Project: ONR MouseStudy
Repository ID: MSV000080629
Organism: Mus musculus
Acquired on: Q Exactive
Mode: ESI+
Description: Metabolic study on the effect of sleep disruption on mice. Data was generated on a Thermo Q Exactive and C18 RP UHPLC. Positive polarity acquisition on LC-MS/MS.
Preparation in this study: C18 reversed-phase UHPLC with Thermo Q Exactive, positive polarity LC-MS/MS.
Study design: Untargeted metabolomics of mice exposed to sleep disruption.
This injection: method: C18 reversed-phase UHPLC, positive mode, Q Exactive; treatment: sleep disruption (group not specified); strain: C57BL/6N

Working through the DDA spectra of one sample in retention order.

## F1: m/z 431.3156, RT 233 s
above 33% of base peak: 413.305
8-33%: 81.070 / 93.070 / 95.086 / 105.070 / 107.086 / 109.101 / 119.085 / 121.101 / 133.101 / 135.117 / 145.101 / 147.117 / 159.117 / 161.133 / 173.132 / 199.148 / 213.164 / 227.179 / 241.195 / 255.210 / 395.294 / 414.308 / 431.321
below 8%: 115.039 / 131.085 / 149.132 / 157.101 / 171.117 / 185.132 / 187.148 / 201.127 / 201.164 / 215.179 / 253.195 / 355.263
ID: CC(CCCC(CO)C(=O)O)C1CCC2C3C(O)CC4CC(O)CCC4(C)C3CC(O)C12C or a close isomer (C27H46O6, [M+H-2H2O]+). Likely class: Steroids and steroid derivatives.
Ranked candidates for C27H46O6 [M+H-2H2O]+: CC(CCCC(CO)C(=O)O)C1CCC2C3C(O)CC4CC(O)CCC4(C)C3CC(O)C12C: 32% | CC(CCC(O)C(C)C(=O)O)C1CCC2C3C(O)CC4CC(O)CCC4(C)C3CC(O)C12C: 7% | CC(CC(O)CC(C)C1CCC2C3C(O)CC4CC(O)CCC4(C)C3CC(O)C12C)C(=O)O: 4% | something else: 57%
Peaks: 413.305 C27H41O3+ loss of H2O | 395.294 C27H39O2+ loss of 2 H2O | 355.263 C24H35O2+ loss of C3H8O2 | 255.210 C19H27+ | 253.195 C19H25+ | 241.195 C18H25+ | 227.179 C17H23+ | 215.179 C16H23+ | 213.164 C16H21+ | 201.164 C15H21+ | 201.127 C14H17O+ | 199.148 C15H19+ | 187.148 C14H19+ | 185.132 C14H17+ | 173.132 C13H17+ | 171.117 C13H15+ | 161.133 C12H17+ | 159.117 C12H15+ | 157.101 C12H13+ | 149.132 C11H17+ | 147.117 C11H15+ | 145.101 C11H13+ | 135.117 C10H15+ | 133.101 C10H13+ | 131.085 C10H11+ | 119.085 C9H11+ | 115.039 C5H7O3+ | 109.101 C8H13+ | 107.086 C8H11+ | 105.070 C8H9+ | 95.086 C7H11+ | 93.070 C7H9+ | 81.070 C6H9+

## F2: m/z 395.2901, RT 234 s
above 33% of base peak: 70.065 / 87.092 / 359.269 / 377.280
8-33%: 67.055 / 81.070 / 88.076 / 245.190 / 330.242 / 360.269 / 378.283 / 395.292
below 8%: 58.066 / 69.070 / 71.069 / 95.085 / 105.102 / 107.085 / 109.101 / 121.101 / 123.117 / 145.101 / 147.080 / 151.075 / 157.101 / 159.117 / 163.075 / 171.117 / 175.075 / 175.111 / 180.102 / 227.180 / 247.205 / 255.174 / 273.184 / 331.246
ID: C22H39N2O4+; most likely C22H38N2O4 as [M+H]+. No structure assigned.
Peaks: 395.292 C22H39N2O4+ precursor | 377.280 C22H37N2O3+ loss of H2O | 359.269 C22H35N2O2+ loss of 2 H2O | 330.242 C21H32NO2+ loss of CH7NO2 | 245.190 C17H25O+ | 175.075 C11H11O2+ | 163.075 C10H11O2+ | 151.075 C9H11O2+ | 147.080 C10H11O+ | 109.101 C8H13+ | 95.085 C7H11+ | 88.076 C4H10NO+ | 87.092 C4H11N2+ | 81.070 C6H9+ | 70.065 C4H8N+ | 67.055 C5H7+

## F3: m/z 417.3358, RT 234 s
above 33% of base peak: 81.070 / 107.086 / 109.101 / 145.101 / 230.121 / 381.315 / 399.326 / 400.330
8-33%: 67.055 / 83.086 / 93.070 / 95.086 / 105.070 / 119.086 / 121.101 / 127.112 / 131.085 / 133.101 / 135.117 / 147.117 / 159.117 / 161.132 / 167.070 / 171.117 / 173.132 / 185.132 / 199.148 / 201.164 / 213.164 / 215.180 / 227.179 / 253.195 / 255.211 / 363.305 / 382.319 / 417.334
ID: Ion formula C27H45O3+; adduct and structure open.
Peaks: 417.334 C27H45O3+ precursor | 399.326 C27H43O2+ loss of H2O | 381.315 C27H41O+ loss of 2 H2O | 363.305 C27H39+ loss of 3 H2O | 255.211 C19H27+ | 227.179 C17H23+ | 215.180 C16H23+ | 213.164 C16H21+ | 201.164 C15H21+ | 199.148 C15H19+ | 185.132 C14H17+ | 173.132 C13H17+ | 171.117 C13H15+ | 167.070 C9H11O3+ | 161.132 C12H17+ | 159.117 C12H15+ | 147.117 C11H15+ | 145.101 C11H13+ | 135.117 C10H15+ | 133.101 C10H13+ | 131.085 C10H11+ | 127.112 C8H15O+ | 119.086 C9H11+ | 109.101 C8H13+ | 107.086 C8H11+ | 105.070 C8H9+ | 95.086 C7H11+ | 93.070 C7H9+ | 83.086 C6H11+ | 81.070 C6H9+ | 67.055 C5H7+

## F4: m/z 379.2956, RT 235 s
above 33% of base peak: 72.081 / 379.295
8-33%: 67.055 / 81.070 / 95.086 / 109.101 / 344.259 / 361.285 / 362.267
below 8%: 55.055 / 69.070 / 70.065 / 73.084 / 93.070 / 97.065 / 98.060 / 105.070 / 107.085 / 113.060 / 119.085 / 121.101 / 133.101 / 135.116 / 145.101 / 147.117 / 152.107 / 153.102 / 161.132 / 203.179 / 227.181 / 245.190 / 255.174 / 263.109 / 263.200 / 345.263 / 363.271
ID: C22H39N2O3+; most likely C22H38N2O3 as [M+H]+. No structure assigned.
Peaks: 379.295 C22H39N2O3+ precursor | 362.267 C22H36NO3+ loss of NH3 | 361.285 C22H37N2O2+ loss of H2O | 344.259 C22H34NO2+ loss of H2O + NH3 | 263.200 C17H27O2+ | 245.190 C17H25O+ | 203.179 C15H23+ | 161.132 C12H17+ | 153.102 C8H13N2O+ | 152.107 C9H14NO+ | 147.117 C11H15+ | 145.101 C11H13+ | 135.116 C10H15+ | 133.101 C10H13+ | 119.085 C9H11+ | 113.060 C6H9O2+ | 109.101 C8H13+ | 107.085 C8H11+ | 105.070 C8H9+ | 98.060 C5H8NO+ | 97.065 C6H9O+ | 95.086 C7H11+ | 93.070 C7H9+ | 81.070 C6H9+ | 72.081 C4H10N+ | 70.065 C4H8N+ | 69.070 C5H9+ | 67.055 C5H7+ | 55.055 C4H7+

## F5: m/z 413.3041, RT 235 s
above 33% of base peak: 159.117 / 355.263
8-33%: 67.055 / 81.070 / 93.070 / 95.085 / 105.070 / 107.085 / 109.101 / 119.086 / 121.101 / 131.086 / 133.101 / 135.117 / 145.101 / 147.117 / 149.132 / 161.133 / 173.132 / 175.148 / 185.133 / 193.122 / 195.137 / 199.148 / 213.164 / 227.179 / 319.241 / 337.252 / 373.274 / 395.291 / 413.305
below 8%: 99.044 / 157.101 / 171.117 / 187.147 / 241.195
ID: Ion formula C27H41O3+; adduct and structure open. Likely class: Steroids and steroid derivatives. Possibly an in-source product of F1.
Peaks: 413.305 C27H41O3+ precursor | 373.274 C24H37O3+ loss of C3H4 | 355.263 C24H35O2+ loss of C3H6O | 337.252 C24H33O+ loss of C3H8O2 | 319.241 C24H31+ loss of C3H10O3 | 241.195 C18H25+ | 227.179 C17H23+ | 213.164 C16H21+ | 199.148 C15H19+ | 195.137 C12H19O2+ | 193.122 C12H17O2+ | 187.147 C14H19+ | 185.133 C14H17+ | 175.148 C13H19+ | 173.132 C13H17+ | 171.117 C13H15+ | 161.133 C12H17+ | 159.117 C12H15+ | 157.101 C12H13+ | 149.132 C11H17+ | 147.117 C11H15+ | 145.101 C11H13+ | 135.117 C10H15+ | 133.101 C10H13+ | 131.086 C10H11+ | 119.086 C9H11+ | 109.101 C8H13+ | 107.085 C8H11+ | 105.070 C8H9+ | 99.044 C5H7O2+ | 95.085 C7H11+ | 93.070 C7H9+ | 81.070 C6H9+ | 67.055 C5H7+

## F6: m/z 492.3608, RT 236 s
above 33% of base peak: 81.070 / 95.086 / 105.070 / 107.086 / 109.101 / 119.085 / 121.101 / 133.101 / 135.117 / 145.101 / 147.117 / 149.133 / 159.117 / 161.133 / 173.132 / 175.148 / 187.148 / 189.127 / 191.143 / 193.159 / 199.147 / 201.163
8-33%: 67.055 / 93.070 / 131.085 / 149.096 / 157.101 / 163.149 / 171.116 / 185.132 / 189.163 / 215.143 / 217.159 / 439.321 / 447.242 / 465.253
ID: The ion is best explained as C33H47FNO+.
Peaks: 217.159 C15H21O+ | 215.143 C15H19O+ | 201.163 C15H21+ | 199.147 C15H19+ | 193.159 C13H21O+ | 191.143 C13H19O+ | 189.163 C14H21+ | 189.127 C13H17O+ | 185.132 C14H17+ | 175.148 C13H19+ | 173.132 C13H17+ | 171.116 C13H15+ | 159.117 C12H15+ | 157.101 C12H13+ | 149.096 C10H13O+ | 147.117 C11H15+ | 145.101 C11H13+ | 135.117 C10H15+ | 133.101 C10H13+ | 131.085 C10H11+ | 119.085 C9H11+ | 109.101 C8H13+ | 107.086 C8H11+ | 105.070 C8H9+ | 95.086 C7H11+ | 93.070 C7H9+ | 81.070 C6H9+ | 67.055 C5H7+

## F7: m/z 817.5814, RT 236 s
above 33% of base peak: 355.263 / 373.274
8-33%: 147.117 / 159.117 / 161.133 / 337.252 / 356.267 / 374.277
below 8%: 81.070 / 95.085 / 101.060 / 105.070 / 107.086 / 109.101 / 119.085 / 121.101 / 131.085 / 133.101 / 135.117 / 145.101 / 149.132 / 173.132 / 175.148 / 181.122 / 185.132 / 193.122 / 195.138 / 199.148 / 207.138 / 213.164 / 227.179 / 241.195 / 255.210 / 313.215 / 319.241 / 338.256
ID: Ion formula C48H81O10+; adduct and structure open. Likely class: Steroids and steroid derivatives.
Ranked candidates for C24H40O5 [2M+H]+: Muricholic acid, CC(CCC(=O)O)C1CCC2C3C(O)C(O)C4CC(O)CCC4(C)C3CCC12C: 30% | something else: 70%
Peaks: 373.274 C24H37O3+ | 355.263 C24H35O2+ | 337.252 C24H33O+ | 319.241 C24H31+ | 213.164 C16H21+ | 199.148 C15H19+ | 193.122 C12H17O2+ | 175.148 C13H19+ | 173.132 C13H17+ | 161.133 C12H17+ | 159.117 C12H15+ | 147.117 C11H15+ | 145.101 C11H13+ | 135.117 C10H15+ | 133.101 C10H13+ | 109.101 C8H13+ | 105.070 C8H9+ | 95.085 C7H11+ | 81.070 C6H9+

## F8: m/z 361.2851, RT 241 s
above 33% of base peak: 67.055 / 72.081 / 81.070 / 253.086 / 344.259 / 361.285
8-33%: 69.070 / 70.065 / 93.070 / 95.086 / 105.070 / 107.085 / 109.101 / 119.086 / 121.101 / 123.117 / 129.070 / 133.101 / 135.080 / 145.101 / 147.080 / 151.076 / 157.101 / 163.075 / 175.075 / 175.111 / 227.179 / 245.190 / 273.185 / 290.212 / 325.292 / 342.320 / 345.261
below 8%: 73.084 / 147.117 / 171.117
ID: C22H37N2O2+; most likely C22H36N2O2 as [M+H]+. No structure assigned.
Peaks: 361.285 C22H37N2O2+ precursor | 344.259 C22H34NO2+ loss of NH3 | 290.212 C18H28NO2+ loss of C4H9N | 273.185 C18H25O2+ loss of C4H12N2 | 245.190 C17H25O+ | 227.179 C17H23+ | 175.111 C12H15O+ | 175.075 C11H11O2+ | 171.117 C13H15+ | 163.075 C10H11O2+ | 157.101 C12H13+ | 151.076 C9H11O2+ | 147.117 C11H15+ | 147.080 C10H11O+ | 145.101 C11H13+ | 135.080 C9H11O+ | 133.101 C10H13+ | 129.070 C10H9+ | 123.117 C9H15+ | 119.086 C9H11+ | 109.101 C8H13+ | 107.085 C8H11+ | 105.070 C8H9+ | 95.086 C7H11+ | 93.070 C7H9+ | 81.070 C6H9+ | 72.081 C4H10N+ | 70.065 C4H8N+ | 69.070 C5H9+ | 67.055 C5H7+

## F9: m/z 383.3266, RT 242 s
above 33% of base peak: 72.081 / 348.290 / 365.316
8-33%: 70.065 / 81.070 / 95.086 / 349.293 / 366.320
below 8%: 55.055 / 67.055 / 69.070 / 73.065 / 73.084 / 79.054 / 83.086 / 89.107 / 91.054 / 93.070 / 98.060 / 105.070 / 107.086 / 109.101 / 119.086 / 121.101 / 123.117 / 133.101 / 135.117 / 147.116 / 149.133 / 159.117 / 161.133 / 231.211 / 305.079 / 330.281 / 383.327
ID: C22H43N2O3+; most likely C22H42N2O3 as [M+H]+. No structure assigned.
Peaks: 383.327 C22H43N2O3+ precursor | 365.316 C22H41N2O2+ loss of H2O | 348.290 C22H38NO2+ loss of H2O + NH3 | 133.101 C10H13+ | 109.101 C8H13+ | 107.086 C8H11+ | 95.086 C7H11+ | 93.070 C7H9+ | 81.070 C6H9+ | 72.081 C4H10N+ | 70.065 C4H8N+ | 67.055 C5H7+

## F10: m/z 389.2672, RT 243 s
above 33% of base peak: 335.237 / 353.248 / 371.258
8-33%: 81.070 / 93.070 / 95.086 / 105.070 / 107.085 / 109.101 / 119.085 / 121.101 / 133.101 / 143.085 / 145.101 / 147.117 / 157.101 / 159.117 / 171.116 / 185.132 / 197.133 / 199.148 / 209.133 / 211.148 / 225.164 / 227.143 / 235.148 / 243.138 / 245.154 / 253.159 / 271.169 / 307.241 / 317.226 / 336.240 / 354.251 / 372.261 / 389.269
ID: Ion formula C24H37O4+; adduct and structure open. Likely class: Steroids and steroid derivatives.
Peaks: 389.269 C24H37O4+ precursor | 371.258 C24H35O3+ loss of H2O | 353.248 C24H33O2+ loss of 2 H2O | 335.237 C24H31O+ loss of 3 H2O | 317.226 C24H29+ loss of H8O4 | 307.241 C23H31+ loss of CH6O4 | 271.169 C18H23O2+ | 245.154 C16H21O2+ | 243.138 C16H19O2+ | 227.143 C16H19O+ | 225.164 C17H21+ | 211.148 C16H19+ | 209.133 C16H17+ | 199.148 C15H19+ | 197.133 C15H17+ | 185.132 C14H17+ | 171.116 C13H15+ | 159.117 C12H15+ | 157.101 C12H13+ | 147.117 C11H15+ | 145.101 C11H13+ | 143.085 C11H11+ | 133.101 C10H13+ | 119.085 C9H11+ | 109.101 C8H13+ | 107.085 C8H11+ | 105.070 C8H9+ | 95.086 C7H11+ | 93.070 C7H9+ | 81.070 C6H9+

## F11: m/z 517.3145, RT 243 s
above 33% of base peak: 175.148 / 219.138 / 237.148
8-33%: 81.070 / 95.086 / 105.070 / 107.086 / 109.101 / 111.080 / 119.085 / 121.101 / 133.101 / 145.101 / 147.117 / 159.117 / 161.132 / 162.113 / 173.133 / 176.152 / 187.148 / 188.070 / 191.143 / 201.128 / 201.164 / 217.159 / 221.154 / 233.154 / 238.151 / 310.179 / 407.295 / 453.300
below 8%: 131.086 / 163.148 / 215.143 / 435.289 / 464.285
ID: C30H45O7+; most likely C30H44O7 as [M+H]+. No structure assigned. Likely class: Prenol lipids.
Peaks: 453.300 C29H41O4+ loss of CH2O2 + H2O | 435.289 C29H39O3+ loss of CH6O4 | 407.295 C28H39O2+ | 310.179 C17H26O5+• | 237.148 C14H21O3+ | 233.154 C15H21O2+ | 221.154 C14H21O2+ | 219.138 C14H19O2+ | 217.159 C15H21O+ | 215.143 C15H19O+ | 201.164 C15H21+ | 201.128 C14H17O+ | 191.143 C13H19O+ | 187.148 C14H19+ | 175.148 C13H19+ | 173.133 C13H17+ | 163.148 C12H19+ | 161.132 C12H17+ | 159.117 C12H15+ | 147.117 C11H15+ | 145.101 C11H13+ | 133.101 C10H13+ | 131.086 C10H11+ | 119.085 C9H11+ | 111.080 C7H11O+ | 109.101 C8H13+ | 107.086 C8H11+ | 105.070 C8H9+ | 95.086 C7H11+ | 81.070 C6H9+

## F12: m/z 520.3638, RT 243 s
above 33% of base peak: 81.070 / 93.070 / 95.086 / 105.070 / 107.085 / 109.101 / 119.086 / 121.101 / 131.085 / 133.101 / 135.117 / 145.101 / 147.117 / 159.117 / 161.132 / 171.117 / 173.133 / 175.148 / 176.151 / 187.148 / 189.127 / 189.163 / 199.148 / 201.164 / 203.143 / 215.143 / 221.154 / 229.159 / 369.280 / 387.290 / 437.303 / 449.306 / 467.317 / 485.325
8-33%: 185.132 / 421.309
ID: C30H50NO6+; most likely C30H46O6 as [M+NH4]+. No structure assigned.
Ranked candidates for C30H46O6 [M+NH4]+: ilexgeninA, CC1CCC2(C(=O)O)CCC3(C)C(=CCC4C5(C)CCC(O)C(C)(C(=O)O)C5CCC43C)C2C1(C)O: 11% | 1-Hydroxy-2-oxopomolic acid, CC1CCC2(C(=O)O)CCC3(C)C(=CCC4C5(C)C(O)C(=O)C(O)C(C)(C)C5CCC43C)C2C1(C)O: 7% | something else: 82%
Peaks: 485.325 C30H45O5+ loss of H2O + NH3 | 467.317 C30H43O4+ loss of 2 H2O + NH3 | 449.306 C30H41O3+ loss of H9NO3 | 437.303 C29H41O3+ loss of CH9NO3 | 421.309 C29H41O2+ loss of CH9NO4 | 387.290 C25H39O3+ | 369.280 C25H37O2+ | 229.159 C16H21O+ | 221.154 C14H21O2+ | 215.143 C15H19O+ | 203.143 C14H19O+ | 201.164 C15H21+ | 199.148 C15H19+ | 189.163 C14H21+ | 189.127 C13H17O+ | 187.148 C14H19+ | 185.132 C14H17+ | 175.148 C13H19+ | 173.133 C13H17+ | 171.117 C13H15+ | 161.132 C12H17+ | 159.117 C12H15+ | 147.117 C11H15+ | 145.101 C11H13+ | 135.117 C10H15+ | 133.101 C10H13+ | 131.085 C10H11+ | 119.086 C9H11+ | 109.101 C8H13+ | 107.085 C8H11+ | 105.070 C8H9+ | 95.086 C7H11+ | 93.070 C7H9+ | 81.070 C6H9+

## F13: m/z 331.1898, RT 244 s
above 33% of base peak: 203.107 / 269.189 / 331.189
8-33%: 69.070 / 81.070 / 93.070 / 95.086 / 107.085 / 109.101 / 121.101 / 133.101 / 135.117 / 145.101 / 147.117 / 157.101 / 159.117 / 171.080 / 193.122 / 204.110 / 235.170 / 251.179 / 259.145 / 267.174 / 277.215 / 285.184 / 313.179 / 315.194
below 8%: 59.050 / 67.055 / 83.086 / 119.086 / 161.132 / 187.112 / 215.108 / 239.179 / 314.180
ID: Ion formula C20H27O4+; adduct and structure open. Likely class: Prenol lipids.
Peaks: 331.189 C20H27O4+ precursor | 313.179 C20H25O3+ loss of H2O | 285.184 C19H25O2+ loss of CH2O2 | 269.189 C19H25O+ loss of CH2O3 | 267.174 C19H23O+ loss of CH2O2 + H2O | 251.179 C19H23+ loss of CH4O4 | 239.179 C18H23+ loss of C2H4O4 | 235.170 C15H23O2+ loss of C5H4O2 | 215.108 C14H15O2+ | 203.107 C13H15O2+ | 193.122 C12H17O2+ | 187.112 C13H15O+ | 171.080 C12H11O+ | 161.132 C12H17+ | 159.117 C12H15+ | 157.101 C12H13+ | 147.117 C11H15+ | 145.101 C11H13+ | 135.117 C10H15+ | 133.101 C10H13+ | 119.086 C9H11+ | 109.101 C8H13+ | 107.085 C8H11+ | 95.086 C7H11+ | 93.070 C7H9+ | 83.086 C6H11+ | 81.070 C6H9+ | 69.070 C5H9+ | 67.055 C5H7+ | 59.050 C3H7O+

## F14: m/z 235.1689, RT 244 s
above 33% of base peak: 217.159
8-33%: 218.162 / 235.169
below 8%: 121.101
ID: Ion formula C15H23O2+; adduct and structure open.
Peaks: 235.169 C15H23O2+ precursor | 217.159 C15H21O+ loss of H2O

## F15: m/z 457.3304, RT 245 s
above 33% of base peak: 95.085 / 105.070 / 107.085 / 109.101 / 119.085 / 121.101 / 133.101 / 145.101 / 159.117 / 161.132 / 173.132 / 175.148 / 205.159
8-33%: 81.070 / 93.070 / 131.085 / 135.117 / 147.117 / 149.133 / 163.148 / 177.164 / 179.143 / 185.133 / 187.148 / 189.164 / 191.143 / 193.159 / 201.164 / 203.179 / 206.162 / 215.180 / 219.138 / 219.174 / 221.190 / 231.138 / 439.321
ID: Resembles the [M+H]+ spectrum of 3-Hydroxy-11-ursen-28,13-olide (CC1CCC23CCC4(C)C5(C)CCC6C(C)(C)C(O)CCC6(C)C5C=CC4(OC2=O)C3C1C, m/z 455.3520); the precursor differs by +O -CH2. That gives C29H44O4 ([M+H]+). The formula is firmer than the structure.
Peaks: 439.321 C29H43O3+ loss of H2O | 221.190 C15H25O+ | 215.180 C16H23+ | 205.159 C14H21O+ | 203.179 C15H23+ | 201.164 C15H21+ | 193.159 C13H21O+ | 191.143 C13H19O+ | 189.164 C14H21+ | 187.148 C14H19+ | 179.143 C12H19O+ | 177.164 C13H21+ | 175.148 C13H19+ | 173.132 C13H17+ | 163.148 C12H19+ | 161.132 C12H17+ | 159.117 C12H15+ | 149.133 C11H17+ | 147.117 C11H15+ | 145.101 C11H13+ | 135.117 C10H15+ | 133.101 C10H13+ | 131.085 C10H11+ | 119.085 C9H11+ | 109.101 C8H13+ | 107.085 C8H11+ | 105.070 C8H9+ | 95.085 C7H11+ | 93.070 C7H9+ | 81.070 C6H9+

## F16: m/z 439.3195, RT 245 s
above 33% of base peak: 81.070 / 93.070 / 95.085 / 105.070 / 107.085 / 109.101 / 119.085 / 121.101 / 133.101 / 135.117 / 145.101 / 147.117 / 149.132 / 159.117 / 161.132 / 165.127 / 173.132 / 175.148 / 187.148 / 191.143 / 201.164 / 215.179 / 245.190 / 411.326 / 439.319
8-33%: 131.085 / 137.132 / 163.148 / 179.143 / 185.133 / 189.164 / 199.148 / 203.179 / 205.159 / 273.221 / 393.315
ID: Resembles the [M+H-H2O]+ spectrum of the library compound (CC(=CCCC(C)C1CCC2(C)C3=CCC4C(C)(C)C(=O)CCC4(C)C3CCC12C)C(=O)O, m/z 437.3414); the precursor differs by +O -CH2. Ion formula C29H43O3+. The scaffold is a hypothesis.
Peaks: 439.319 C29H43O3+ precursor | 215.179 C16H23+ | 205.159 C14H21O+ | 203.179 C15H23+ | 201.164 C15H21+ | 191.143 C13H19O+ | 189.164 C14H21+ | 187.148 C14H19+ | 185.133 C14H17+ | 175.148 C13H19+ | 173.132 C13H17+ | 165.127 C11H17O+ | 163.148 C12H19+ | 161.132 C12H17+ | 159.117 C12H15+ | 149.132 C11H17+ | 147.117 C11H15+ | 145.101 C11H13+ | 135.117 C10H15+ | 133.101 C10H13+ | 119.085 C9H11+ | 109.101 C8H13+ | 107.085 C8H11+ | 105.070 C8H9+ | 95.085 C7H11+ | 93.070 C7H9+ | 81.070 C6H9+

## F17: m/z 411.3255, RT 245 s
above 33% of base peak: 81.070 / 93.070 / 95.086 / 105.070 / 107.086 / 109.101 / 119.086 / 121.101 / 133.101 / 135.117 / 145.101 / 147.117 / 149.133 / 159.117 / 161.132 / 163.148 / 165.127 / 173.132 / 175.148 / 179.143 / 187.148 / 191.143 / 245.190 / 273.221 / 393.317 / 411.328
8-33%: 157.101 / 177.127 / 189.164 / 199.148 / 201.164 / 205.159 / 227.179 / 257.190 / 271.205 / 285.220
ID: Ion formula C28H43O2+; adduct and structure open.
Peaks: 411.328 C28H43O2+ precursor | 393.317 C28H41O+ loss of H2O | 285.220 C20H29O+ | 273.221 C19H29O+ | 271.205 C19H27O+ | 257.190 C18H25O+ | 245.190 C17H25O+ | 227.179 C17H23+ | 205.159 C14H21O+ | 201.164 C15H21+ | 199.148 C15H19+ | 191.143 C13H19O+ | 189.164 C14H21+ | 187.148 C14H19+ | 179.143 C12H19O+ | 177.127 C12H17O+ | 175.148 C13H19+ | 173.132 C13H17+ | 165.127 C11H17O+ | 163.148 C12H19+ | 161.132 C12H17+ | 159.117 C12H15+ | 157.101 C12H13+ | 149.133 C11H17+ | 147.117 C11H15+ | 145.101 C11H13+ | 135.117 C10H15+ | 133.101 C10H13+ | 119.086 C9H11+ | 109.101 C8H13+ | 107.086 C8H11+ | 105.070 C8H9+ | 95.086 C7H11+ | 93.070 C7H9+ | 81.070 C6H9+

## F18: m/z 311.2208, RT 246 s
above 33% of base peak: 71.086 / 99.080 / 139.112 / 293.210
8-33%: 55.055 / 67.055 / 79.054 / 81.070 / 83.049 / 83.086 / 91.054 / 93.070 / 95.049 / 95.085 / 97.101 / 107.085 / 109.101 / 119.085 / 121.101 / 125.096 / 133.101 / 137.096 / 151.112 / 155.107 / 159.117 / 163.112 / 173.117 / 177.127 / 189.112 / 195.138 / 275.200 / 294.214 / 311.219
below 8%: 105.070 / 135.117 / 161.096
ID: Ion formula C18H31O4+; adduct and structure open.
Peaks: 311.219 C18H31O4+ precursor | 293.210 C18H29O3+ loss of H2O | 275.200 C18H27O2+ loss of 2 H2O | 195.138 C12H19O2+ | 189.112 C9H17O4+ | 177.127 C12H17O+ | 173.117 C9H17O3+ | 163.112 C11H15O+ | 161.096 C11H13O+ | 159.117 C12H15+ | 155.107 C9H15O2+ | 151.112 C10H15O+ | 139.112 C9H15O+ | 137.096 C9H13O+ | 135.117 C10H15+ | 133.101 C10H13+ | 125.096 C8H13O+ | 119.085 C9H11+ | 109.101 C8H13+ | 107.085 C8H11+ | 105.070 C8H9+ | 99.080 C6H11O+ | 97.101 C7H13+ | 95.085 C7H11+ | 95.049 C6H7O+ | 93.070 C7H9+ | 91.054 C7H7+ | 83.086 C6H11+ | 83.049 C5H7O+ | 81.070 C6H9+ | 79.054 C6H7+ | 71.086 C5H11+ | 67.055 C5H7+ | 55.055 C4H7+
